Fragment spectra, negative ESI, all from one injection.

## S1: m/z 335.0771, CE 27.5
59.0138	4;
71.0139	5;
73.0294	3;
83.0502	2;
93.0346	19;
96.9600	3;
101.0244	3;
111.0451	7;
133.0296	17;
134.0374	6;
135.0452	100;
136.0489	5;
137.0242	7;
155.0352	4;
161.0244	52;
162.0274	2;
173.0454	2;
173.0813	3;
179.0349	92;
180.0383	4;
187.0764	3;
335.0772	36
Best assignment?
Ion C16H15O8-, likely [M-H]- of C16H16O8; structure open. Confidence 0.99.
Candidates for C16H16O8 [M-H]-, with the chance of each: 0.30 Dattelic acid, O=C(C=Cc1ccc(O)c(O)c1)OC1CC(C(=O)O)=CC(O)C1O; 0.10 O=C(C=Cc1ccc(O)c(O)c1)OC12CC(O)C(O)C(C1)OC2=O; 0.05 3-Caffeoylquinic acid lactone, O=C(C=Cc1ccc(O)c(O)c1)OC1CC2(O)CC(OC2=O)C1O; 0.05 4-o-caffeoylshikimic acid, O=C(C=Cc1ccc(O)c(O)c1)OC1C(O)C=C(C(=O)O)CC1O; 0.04 O=C(C=Cc1ccc(O)c(O)c1)OC1CC2(O)CC(O)C1OC2=O; 0.46 not listed

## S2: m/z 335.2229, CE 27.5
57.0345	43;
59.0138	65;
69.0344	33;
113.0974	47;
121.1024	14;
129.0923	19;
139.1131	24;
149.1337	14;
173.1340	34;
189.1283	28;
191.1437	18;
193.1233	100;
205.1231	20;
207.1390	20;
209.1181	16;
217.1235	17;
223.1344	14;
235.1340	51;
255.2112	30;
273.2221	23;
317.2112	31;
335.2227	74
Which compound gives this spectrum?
The ion is C20H31O4-. Confidence 1.00.

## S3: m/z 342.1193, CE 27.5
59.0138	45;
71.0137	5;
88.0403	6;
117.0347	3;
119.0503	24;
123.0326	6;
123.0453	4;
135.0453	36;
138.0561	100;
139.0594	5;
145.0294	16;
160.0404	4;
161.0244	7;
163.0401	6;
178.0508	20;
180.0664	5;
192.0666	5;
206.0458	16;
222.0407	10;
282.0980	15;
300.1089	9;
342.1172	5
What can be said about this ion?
Precursor ion composition C15H20NO8-; no structure assigned.

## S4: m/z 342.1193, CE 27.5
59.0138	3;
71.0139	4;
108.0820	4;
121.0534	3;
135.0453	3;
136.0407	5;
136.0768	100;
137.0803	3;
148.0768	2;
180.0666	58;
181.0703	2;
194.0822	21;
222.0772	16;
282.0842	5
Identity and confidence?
The ion is C15H20NO8-. Confidence 1.00.

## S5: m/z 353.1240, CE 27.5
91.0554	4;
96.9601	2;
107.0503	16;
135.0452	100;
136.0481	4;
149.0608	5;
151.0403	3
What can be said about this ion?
The ion is C17H21O8-. Confidence 0.98.

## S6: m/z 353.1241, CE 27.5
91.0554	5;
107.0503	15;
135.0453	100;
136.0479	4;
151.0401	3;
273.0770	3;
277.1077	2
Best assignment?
The ion is C17H21O8-. Confidence 0.98.

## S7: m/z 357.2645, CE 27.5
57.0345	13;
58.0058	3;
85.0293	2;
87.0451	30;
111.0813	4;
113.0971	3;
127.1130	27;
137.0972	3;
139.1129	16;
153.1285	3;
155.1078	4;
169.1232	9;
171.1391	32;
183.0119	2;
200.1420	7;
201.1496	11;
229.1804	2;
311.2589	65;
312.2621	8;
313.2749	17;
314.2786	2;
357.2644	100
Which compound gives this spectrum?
The ion is C20H37O5-. Confidence 0.99.

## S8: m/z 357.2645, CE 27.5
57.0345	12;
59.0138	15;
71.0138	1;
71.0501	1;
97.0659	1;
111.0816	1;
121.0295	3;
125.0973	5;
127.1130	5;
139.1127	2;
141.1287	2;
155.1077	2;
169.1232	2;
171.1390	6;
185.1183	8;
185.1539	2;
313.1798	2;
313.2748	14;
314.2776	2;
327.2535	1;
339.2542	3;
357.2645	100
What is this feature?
The ion is C20H37O5-. Confidence 0.99.

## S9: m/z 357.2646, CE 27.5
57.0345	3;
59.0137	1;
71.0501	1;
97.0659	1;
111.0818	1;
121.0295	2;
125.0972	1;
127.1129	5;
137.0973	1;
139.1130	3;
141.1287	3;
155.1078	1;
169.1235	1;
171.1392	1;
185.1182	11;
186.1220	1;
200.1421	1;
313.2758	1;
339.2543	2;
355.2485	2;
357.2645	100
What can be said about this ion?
The ion is C20H37O5-. Confidence 1.00.

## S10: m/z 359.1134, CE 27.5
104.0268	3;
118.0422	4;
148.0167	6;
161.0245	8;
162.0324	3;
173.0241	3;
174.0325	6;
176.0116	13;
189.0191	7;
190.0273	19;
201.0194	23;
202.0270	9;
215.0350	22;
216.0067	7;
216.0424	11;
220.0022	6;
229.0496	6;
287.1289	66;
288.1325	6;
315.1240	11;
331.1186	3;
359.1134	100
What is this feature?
Ion C19H19O7-, likely [M-H]- of C19H20O7; structure open. Confidence 0.97.

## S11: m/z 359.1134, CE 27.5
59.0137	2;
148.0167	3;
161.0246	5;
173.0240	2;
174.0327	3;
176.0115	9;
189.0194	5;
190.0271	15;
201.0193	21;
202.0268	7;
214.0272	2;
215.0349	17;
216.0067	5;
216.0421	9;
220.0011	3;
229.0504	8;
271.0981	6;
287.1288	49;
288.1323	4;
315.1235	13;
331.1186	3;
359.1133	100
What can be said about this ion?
Ion C19H19O7-, likely [M-H]- of C19H20O7; structure open. Confidence 0.98.

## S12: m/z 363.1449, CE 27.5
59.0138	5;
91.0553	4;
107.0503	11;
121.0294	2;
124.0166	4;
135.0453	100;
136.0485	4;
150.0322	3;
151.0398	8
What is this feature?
Ion C19H23O7-, likely [M-H]- of C19H24O7; structure open. Confidence 0.87.

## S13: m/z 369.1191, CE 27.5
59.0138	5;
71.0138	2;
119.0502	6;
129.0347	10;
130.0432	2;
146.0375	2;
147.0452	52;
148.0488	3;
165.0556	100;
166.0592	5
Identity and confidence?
Ion C17H21O9-, likely [M-H]- of C17H22O9; structure open. Confidence 0.97.

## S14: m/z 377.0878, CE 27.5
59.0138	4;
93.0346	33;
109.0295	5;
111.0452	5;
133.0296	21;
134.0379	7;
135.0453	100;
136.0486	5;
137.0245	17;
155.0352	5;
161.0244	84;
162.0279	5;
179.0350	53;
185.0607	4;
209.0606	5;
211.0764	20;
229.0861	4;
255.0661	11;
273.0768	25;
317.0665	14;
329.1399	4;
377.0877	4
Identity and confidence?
The ion is C18H17O9-. Confidence 1.00.

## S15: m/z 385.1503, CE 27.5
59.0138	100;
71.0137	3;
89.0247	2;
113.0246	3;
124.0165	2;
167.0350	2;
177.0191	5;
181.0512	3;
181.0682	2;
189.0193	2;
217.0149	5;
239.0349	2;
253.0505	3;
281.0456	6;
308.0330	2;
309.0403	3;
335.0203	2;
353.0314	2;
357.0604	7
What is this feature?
The ion is C18H25O9-. Confidence 0.98.

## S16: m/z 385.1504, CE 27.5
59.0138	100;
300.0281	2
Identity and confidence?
The ion is C18H25O9-. Confidence 0.98.

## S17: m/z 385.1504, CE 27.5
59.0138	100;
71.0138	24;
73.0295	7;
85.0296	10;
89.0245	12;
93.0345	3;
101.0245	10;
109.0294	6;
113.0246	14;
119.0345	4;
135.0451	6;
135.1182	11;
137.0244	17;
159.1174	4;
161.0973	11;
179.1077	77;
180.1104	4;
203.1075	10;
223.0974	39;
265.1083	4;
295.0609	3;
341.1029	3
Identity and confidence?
Ion C18H25O9-, likely [M-H]- of C18H26O9; structure open. Confidence 0.94.

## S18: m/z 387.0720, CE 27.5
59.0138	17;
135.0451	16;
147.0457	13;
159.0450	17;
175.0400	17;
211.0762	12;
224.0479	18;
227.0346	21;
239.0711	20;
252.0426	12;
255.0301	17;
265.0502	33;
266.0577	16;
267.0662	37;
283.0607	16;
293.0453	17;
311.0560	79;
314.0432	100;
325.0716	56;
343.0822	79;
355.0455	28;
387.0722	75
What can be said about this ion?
Ion C19H15O9-, likely [M-H]- of C19H16O9; structure open. Confidence 0.99.

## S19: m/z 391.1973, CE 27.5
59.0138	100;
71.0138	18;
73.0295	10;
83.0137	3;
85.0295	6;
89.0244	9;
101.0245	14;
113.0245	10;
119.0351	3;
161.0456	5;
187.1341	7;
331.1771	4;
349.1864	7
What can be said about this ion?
The ion is C18H31O9-. Confidence 1.00.

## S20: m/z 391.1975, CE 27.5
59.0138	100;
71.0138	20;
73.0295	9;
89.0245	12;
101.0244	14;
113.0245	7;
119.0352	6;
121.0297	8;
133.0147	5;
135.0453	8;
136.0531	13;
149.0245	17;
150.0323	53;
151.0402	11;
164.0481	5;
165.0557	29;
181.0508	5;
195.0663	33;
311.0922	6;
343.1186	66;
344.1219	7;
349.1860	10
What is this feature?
The ion is C18H31O9-. Confidence 0.97.

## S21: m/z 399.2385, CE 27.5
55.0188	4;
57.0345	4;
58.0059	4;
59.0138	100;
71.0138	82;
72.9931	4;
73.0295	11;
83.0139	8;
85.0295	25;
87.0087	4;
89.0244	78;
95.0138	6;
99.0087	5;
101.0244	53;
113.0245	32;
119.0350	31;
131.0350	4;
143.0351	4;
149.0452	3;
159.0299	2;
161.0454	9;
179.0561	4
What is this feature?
Ion C21H35O7-, likely [M-H]- of C21H36O7; structure open. Confidence 0.97.

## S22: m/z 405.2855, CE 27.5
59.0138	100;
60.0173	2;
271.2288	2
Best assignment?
The ion is C21H41O7-. Confidence 0.93.

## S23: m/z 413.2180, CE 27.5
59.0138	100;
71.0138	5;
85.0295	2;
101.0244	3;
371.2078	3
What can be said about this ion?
The ion is C21H33O8-. Confidence 1.00.

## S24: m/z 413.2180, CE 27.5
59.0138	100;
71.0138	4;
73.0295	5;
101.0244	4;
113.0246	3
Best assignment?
The ion is C21H33O8-. Confidence 1.00.

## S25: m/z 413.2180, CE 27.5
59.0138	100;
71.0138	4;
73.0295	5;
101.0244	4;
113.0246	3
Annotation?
The ion is C21H33O8-. Confidence 1.00.

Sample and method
Source given for the study: Adiantum capillus-veneris
Mass spectrometer: Q Exactive
Title: Reference metabolome of Adiantum capillus-veneris, several tissues, redundant spectra removed
